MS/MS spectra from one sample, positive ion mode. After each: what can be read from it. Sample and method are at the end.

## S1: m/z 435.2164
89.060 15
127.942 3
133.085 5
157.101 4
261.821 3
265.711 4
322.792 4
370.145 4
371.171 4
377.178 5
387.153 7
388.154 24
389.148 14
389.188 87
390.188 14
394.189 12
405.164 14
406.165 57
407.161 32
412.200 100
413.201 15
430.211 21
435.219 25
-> No annotation. Observed at 4.3 min.

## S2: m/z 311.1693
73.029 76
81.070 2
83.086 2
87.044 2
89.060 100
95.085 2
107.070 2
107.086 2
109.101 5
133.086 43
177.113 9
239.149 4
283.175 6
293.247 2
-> Likely formula C13H26O8 ([M+H]+, ion C13H27O8+). Likely class: Carboxylic acids and derivatives. Observed at 4.4 min.
Ranked candidates for C13H26O8 [M+H]+: O=COCCOCCOCCOCCOCCOCCO 58%; O=C(O)CCOCCOCCOCCOCCOCCO 3%; something else 39%
Annotated peaks: m/z 73.029 C3H5O2+; m/z 89.060 C4H9O2+; m/z 109.101 C8H13+; m/z 177.113 C8H17O4+; m/z 239.149 C10H23O6+ loss of C3H4O2; m/z 283.175 C12H27O7+ loss of CO

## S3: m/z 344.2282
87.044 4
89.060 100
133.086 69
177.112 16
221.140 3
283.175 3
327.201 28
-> Best structure, with high confidence: heptaethylene glycol, OCCOCCOCCOCCOCCOCCOCCO (C14H30O8, [M+NH4]+). Likely class: Organooxygen compounds. Observed at 4.4 min.
Ranked candidates for C14H30O8 [M+NH4]+: heptaethylene glycol, OCCOCCOCCOCCOCCOCCOCCO 96%; something else 4%
Annotated peaks: m/z 87.044 C4H7O2+; m/z 89.060 C4H9O2+ from *CCOCCO; m/z 177.112 C8H17O4+ from *CCOCCOCCOCCO; m/z 327.201 C14H31O8+ loss of NH3

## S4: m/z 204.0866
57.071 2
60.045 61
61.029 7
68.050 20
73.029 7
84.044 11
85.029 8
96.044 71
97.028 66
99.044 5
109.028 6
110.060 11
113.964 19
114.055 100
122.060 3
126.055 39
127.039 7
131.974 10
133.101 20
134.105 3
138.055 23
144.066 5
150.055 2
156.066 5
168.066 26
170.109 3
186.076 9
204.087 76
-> The ion is C8H14NO5+. Likely class: Organooxygen compounds. Observed at 4.4 min.
Annotated peaks: m/z 60.045 C2H6NO+; m/z 61.029 C2H5O2+; m/z 68.050 C4H6N+; m/z 73.029 C3H5O2+; m/z 84.044 C4H6NO+; m/z 85.029 C4H5O2+; m/z 96.044 C5H6NO+; m/z 97.028 C5H5O2+; m/z 99.044 C5H7O2+; m/z 109.028 C6H5O2+ loss of C2H9NO3; m/z 110.060 C6H8NO+ loss of C2H6O4; m/z 114.055 C5H8NO2+ loss of C3H6O3; m/z 126.055 C6H8NO2+ loss of C2H6O3; m/z 127.039 C6H7O3+ loss of C2H7NO2; m/z 138.055 C7H8NO2+ loss of CH6O3; m/z 144.066 C6H10NO3+ loss of C2H4O2; m/z 156.066 C7H10NO3+ loss of CH4O2; m/z 168.066 C8H10NO3+ loss of 2 H2O; m/z 186.076 C8H12NO4+ loss of H2O; m/z 204.087 C8H14NO5+ precursor

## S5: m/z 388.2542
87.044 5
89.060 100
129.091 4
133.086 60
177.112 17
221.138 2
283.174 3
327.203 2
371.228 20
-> Best structure, with high confidence: Octaethylene glycol, OCCOCCOCCOCCOCCOCCOCCOCCO (C16H34O9, [M+NH4]+). Likely class: Organooxygen compounds. Observed at 4.4 min.
Ranked candidates for C16H34O9 [M+NH4]+: Octaethylene glycol, OCCOCCOCCOCCOCCOCCOCCOCCO 91%; something else 9%
Annotated peaks: m/z 87.044 C4H7O2+; m/z 89.060 C4H9O2+ from *CCOCCO; m/z 177.112 C8H17O4+ from *CCOCCOCCOCCO; m/z 371.228 C16H35O9+ loss of NH3

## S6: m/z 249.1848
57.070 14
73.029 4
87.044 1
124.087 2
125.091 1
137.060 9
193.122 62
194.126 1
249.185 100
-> The ion is C16H25O2+. Observed at 4.4 min.
Annotated peaks: m/z 57.070 C4H9+; m/z 73.029 C3H5O2+; m/z 137.060 C8H9O2+; m/z 193.122 C12H17O2+ loss of C4H8; m/z 249.185 C16H25O2+ precursor

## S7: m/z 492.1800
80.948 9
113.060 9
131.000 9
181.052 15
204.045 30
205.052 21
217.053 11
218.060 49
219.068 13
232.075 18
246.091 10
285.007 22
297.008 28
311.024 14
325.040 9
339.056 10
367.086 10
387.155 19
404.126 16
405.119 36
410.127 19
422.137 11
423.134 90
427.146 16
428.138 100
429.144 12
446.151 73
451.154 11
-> Unassigned. Observed at 4.4 min.

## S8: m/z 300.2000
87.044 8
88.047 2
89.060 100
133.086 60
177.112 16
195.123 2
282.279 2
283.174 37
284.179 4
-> Best structure, with high confidence: Hexaethylene glycol, OCCOCCOCCOCCOCCOCCO (C12H26O7, [M+NH4]+). Likely class: Organooxygen compounds. Observed at 4.4 min.
Ranked candidates for C12H26O7 [M+NH4]+: Hexaethylene glycol, OCCOCCOCCOCCOCCOCCO 93%; something else 7%
Annotated peaks: m/z 87.044 C4H7O2+; m/z 89.060 C4H9O2+ from *CCOCCO; m/z 283.174 C12H27O7+ loss of NH3

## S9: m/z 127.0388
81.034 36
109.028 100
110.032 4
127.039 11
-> The ion is C6H7O3+. Observed at 4.5 min.
Annotated peaks: m/z 81.034 C5H5O+ loss of CH2O2; m/z 109.028 C6H5O2+ loss of H2O; m/z 127.039 C6H7O3+ precursor

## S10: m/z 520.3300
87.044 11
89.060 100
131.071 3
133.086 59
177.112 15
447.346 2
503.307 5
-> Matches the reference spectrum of undecaethylene glycol. Formula C22H46O12, ion [M+NH4]+, structure OCCOCCOCCOCCOCCOCCOCCOCCOCCOCCOCCO. (Organic oxygen compounds / Organooxygen compounds). Observed at 4.5 min.
Annotated peaks: m/z 87.044 C4H7O2+; m/z 89.060 C4H9O2+ from *CCOCCO; m/z 131.071 C6H11O3+; m/z 177.112 C8H17O4+ from *CCOCCOCCOCCO; m/z 503.307 C22H47O12+ loss of NH3

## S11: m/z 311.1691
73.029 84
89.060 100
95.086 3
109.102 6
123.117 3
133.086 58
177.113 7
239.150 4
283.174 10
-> Likely formula C13H26O8 ([M+H]+, ion C13H27O8+). Likely class: Carboxylic acids and derivatives. Observed at 4.6 min.
Ranked candidates for C13H26O8 [M+H]+: O=COCCOCCOCCOCCOCCOCCO 58%; O=C(O)CCOCCOCCOCCOCCOCCO 3%; something else 39%
Annotated peaks: m/z 73.029 C3H5O2+; m/z 89.060 C4H9O2+; m/z 109.102 C8H13+; m/z 177.113 C8H17O4+

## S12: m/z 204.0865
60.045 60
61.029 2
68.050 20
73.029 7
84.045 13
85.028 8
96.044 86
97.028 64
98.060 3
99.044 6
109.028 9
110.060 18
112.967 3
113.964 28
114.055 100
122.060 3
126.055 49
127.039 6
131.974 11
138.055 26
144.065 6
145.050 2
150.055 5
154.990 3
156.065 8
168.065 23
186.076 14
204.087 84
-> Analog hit: Glucosamine | NC1C(O)OC(CO)C(O)C1O | [M+H-H2O]+ | delta +42.0106 | +C2H2O. That gives C8H14NO5+. The link is tentative. Observed at 4.6 min.
Annotated peaks: m/z 60.045 C2H6NO+; m/z 61.029 C2H5O2+; m/z 68.050 C4H6N+; m/z 73.029 C3H5O2+; m/z 84.045 C4H6NO+; m/z 85.028 C4H5O2+; m/z 96.044 C5H6NO+; m/z 97.028 C5H5O2+; m/z 98.060 C5H8NO+; m/z 99.044 C5H7O2+; m/z 109.028 C6H5O2+ loss of C2H9NO3; m/z 110.060 C6H8NO+ loss of C2H6O4; m/z 114.055 C5H8NO2+ loss of C3H6O3; m/z 122.060 C7H8NO+ loss of CH6O4; m/z 126.055 C6H8NO2+ loss of C2H6O3; m/z 127.039 C6H7O3+ loss of C2H7NO2; m/z 138.055 C7H8NO2+ loss of CH6O3; m/z 144.065 C6H10NO3+ loss of C2H4O2; m/z 145.050 C6H9O4+ loss of C2H5NO; m/z 150.055 C8H8NO2+ loss of 3 H2O; m/z 156.065 C7H10NO3+ loss of CH4O2; m/z 168.065 C8H10NO3+ loss of 2 H2O; m/z 186.076 C8H12NO4+ loss of H2O; m/z 204.087 C8H14NO5+ precursor

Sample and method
Source given for the study: environmental samples
Mass spectrometer: Q Exactive
Study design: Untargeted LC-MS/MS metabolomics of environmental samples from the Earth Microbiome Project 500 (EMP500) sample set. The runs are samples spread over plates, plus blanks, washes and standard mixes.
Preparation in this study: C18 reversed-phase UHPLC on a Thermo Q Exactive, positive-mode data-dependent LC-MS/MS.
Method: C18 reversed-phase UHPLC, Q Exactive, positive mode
Project: EMP 500 Metabolomics
Repository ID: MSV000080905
